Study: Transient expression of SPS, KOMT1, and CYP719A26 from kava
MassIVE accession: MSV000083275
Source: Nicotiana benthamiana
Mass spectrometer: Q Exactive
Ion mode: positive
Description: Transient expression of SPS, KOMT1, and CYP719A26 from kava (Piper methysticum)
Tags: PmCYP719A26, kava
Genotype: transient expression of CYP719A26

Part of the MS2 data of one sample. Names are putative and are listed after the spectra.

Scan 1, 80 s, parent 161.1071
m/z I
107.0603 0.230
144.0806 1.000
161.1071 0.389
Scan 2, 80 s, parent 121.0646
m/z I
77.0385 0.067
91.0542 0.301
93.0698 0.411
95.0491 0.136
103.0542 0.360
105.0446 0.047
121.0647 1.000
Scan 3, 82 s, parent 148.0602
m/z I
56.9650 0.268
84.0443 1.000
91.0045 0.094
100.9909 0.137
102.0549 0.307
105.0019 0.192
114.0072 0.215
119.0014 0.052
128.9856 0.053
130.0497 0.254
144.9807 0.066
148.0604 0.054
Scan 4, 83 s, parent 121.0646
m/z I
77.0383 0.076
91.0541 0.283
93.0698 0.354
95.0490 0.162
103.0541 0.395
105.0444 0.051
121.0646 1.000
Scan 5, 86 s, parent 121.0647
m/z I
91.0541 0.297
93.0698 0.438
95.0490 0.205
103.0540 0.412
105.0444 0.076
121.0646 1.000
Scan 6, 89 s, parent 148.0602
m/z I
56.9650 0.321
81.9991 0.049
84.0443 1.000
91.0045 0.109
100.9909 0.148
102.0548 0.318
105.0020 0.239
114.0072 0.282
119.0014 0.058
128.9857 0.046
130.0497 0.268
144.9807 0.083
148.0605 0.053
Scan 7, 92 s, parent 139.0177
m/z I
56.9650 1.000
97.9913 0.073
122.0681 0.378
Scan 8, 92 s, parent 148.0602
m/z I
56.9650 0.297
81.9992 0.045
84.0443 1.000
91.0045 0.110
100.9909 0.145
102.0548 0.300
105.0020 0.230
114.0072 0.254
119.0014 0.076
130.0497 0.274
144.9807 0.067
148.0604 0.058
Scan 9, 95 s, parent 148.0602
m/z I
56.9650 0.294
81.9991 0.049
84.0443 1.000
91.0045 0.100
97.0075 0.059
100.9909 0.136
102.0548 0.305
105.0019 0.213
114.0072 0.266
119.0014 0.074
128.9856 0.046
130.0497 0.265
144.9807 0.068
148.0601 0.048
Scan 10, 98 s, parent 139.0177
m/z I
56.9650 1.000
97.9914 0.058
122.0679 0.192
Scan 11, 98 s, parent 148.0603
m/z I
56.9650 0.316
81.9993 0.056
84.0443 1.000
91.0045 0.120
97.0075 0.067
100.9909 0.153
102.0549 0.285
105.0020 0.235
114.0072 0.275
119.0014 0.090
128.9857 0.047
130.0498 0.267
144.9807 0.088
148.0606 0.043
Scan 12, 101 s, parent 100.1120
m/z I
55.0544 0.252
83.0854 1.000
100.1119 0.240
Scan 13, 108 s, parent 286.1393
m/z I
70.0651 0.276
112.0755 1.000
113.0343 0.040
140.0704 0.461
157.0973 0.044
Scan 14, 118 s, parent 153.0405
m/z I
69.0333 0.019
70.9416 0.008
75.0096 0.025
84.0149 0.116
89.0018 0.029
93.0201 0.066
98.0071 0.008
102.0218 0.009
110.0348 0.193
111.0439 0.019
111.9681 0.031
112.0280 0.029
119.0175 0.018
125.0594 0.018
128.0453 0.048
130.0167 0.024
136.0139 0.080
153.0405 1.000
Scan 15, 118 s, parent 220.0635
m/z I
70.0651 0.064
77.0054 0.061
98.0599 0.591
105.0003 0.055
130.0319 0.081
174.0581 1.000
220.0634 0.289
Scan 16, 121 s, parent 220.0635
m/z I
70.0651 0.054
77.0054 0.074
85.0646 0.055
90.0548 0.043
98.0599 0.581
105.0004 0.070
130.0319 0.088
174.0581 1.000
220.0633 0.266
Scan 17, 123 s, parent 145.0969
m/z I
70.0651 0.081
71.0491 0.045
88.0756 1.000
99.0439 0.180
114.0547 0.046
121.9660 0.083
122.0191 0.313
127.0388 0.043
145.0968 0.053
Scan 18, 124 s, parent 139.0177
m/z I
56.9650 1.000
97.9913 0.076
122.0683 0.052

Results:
1 (161.1071): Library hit: Anatabine; C10H12N2; [M+H]+; C1=CCC(c2cccnc2)NC1. Class: Organonitrogen compounds.
2 (121.0646): The ion is C8H9O+. Estimated probability 1.00.
3 (148.0602): Fragment formulas: 130.0497 C5H8NO3+, 102.0549 C4H8NO2+, 84.0443 C4H6NO+. glutamic acid, NC(CCC(=O)O)C(=O)O; C5H9NO4, [M+H]+. No standard was run. Likely class: Carboxylic acids and derivatives. Estimated probability 0.92.
Structure candidates for C5H9NO4 [M+H]+, most likely first: glutamic acid, NC(CCC(=O)O)C(=O)O: 92% | other: 8%
4 (121.0646): Assigned ions: 103.0541 C8H7+, 95.0490 C6H7O+, 93.0698 C7H9+, 91.0541 C7H7+. The ion is C8H9O+. Estimated probability 1.00.
5 (121.0647): The ion is C8H9O+. Estimated probability 1.00.
6 (148.0602): glutamic acid, NC(CCC(=O)O)C(=O)O; C5H9NO4, [M+H]+. No standard was run. Likely class: Carboxylic acids and derivatives. Estimated probability 0.92.
Structure candidates for C5H9NO4 [M+H]+, most likely first: glutamic acid, NC(CCC(=O)O)C(=O)O: 92% | other: 8%
7 (139.0177): No confident match or formula.
8 (148.0602): Main product ions: 130.0497 C5H8NO3+, 102.0548 C4H8NO2+, 84.0443 C4H6NO+. glutamic acid, NC(CCC(=O)O)C(=O)O; C5H9NO4, [M+H]+. No standard was run. Likely class: Carboxylic acids and derivatives. Estimated probability 0.92.
Structure candidates for C5H9NO4 [M+H]+, most likely first: glutamic acid, NC(CCC(=O)O)C(=O)O: 92% | other: 8%
9 (148.0602): glutamic acid, NC(CCC(=O)O)C(=O)O; C5H9NO4, [M+H]+. No standard was run. Likely class: Carboxylic acids and derivatives. Estimated probability 0.92.
Structure candidates for C5H9NO4 [M+H]+, most likely first: glutamic acid, NC(CCC(=O)O)C(=O)O: 92% | other: 8%
10 (139.0177): No confident match or formula.
11 (148.0603): glutamic acid, NC(CCC(=O)O)C(=O)O; C5H9NO4, [M+H]+. No standard was run. Likely class: Carboxylic acids and derivatives.
Structure candidates for C5H9NO4 [M+H]+, most likely first: glutamic acid, NC(CCC(=O)O)C(=O)O: 91% | other: 9%
12 (100.1120): The ion is C6H14N+. Likely class: Organonitrogen compounds.
13 (286.1393): Likely formula C12H19N3O5 ([M+H]+, ion C12H20N3O5+).
Structure candidates for C12H19N3O5 [M+H]+, most likely first: CC(=O)N1CCCC1C(=O)NC(CCC(N)=O)C(=O)O (in silico): 15% | other: 85%
14 (153.0405): Likely formula C5H4N4O2 ([M+H]+, ion C5H5N4O2+). Estimated probability 0.92.
Structure candidates for C5H4N4O2 [M+H]+, most likely first: Oxypurinol, O=c1nc2[nH][nH]cc-2c(=O)[nH]1: 33% | 3a,7-dihydropyrazolo[3,4-d]pyrimidine-4,6-dione, O=C1NC(=O)C2C=NN=C2N1: 4% | other: 63%
15 (220.0635): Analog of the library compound (CC12CCC(=O)N1C(C(=O)O)CS2); mass difference +18.0106, +H2O. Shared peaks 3, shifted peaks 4. Ion formula C8H14NO4S+. Probably water added: a hydrated form, or a less dehydrated ion of the same compound; the site is not known. The scaffold is a hypothesis.
16 (220.0635): Fragment formulas: 174.0581 C7H12NO2S+, 105.0004 C3H5O2S+, 98.0599 C5H8NO+, 77.0054 C2H5OS+, 70.0651 C4H8N+. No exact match. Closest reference: a known compound, CC12CCC(=O)N1C(C(=O)O)CS2 ([M+H]+ 202.0532), shifted by +18.0106 (+H2O). 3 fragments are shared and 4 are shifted. Ion formula C8H14NO4S+. Treat the relationship as a lead only.
17 (145.0969): Likely formula C6H12N2O2 ([M+H]+, ion C6H13N2O2+). Estimated probability 0.99.
Structure candidates for C6H12N2O2 [M+H]+, most likely first: N-methylmorpholine-4-carboxamide, CNC(=O)N1CCOCC1: 47% | other: 53%
18 (139.0177): No confident match or formula.
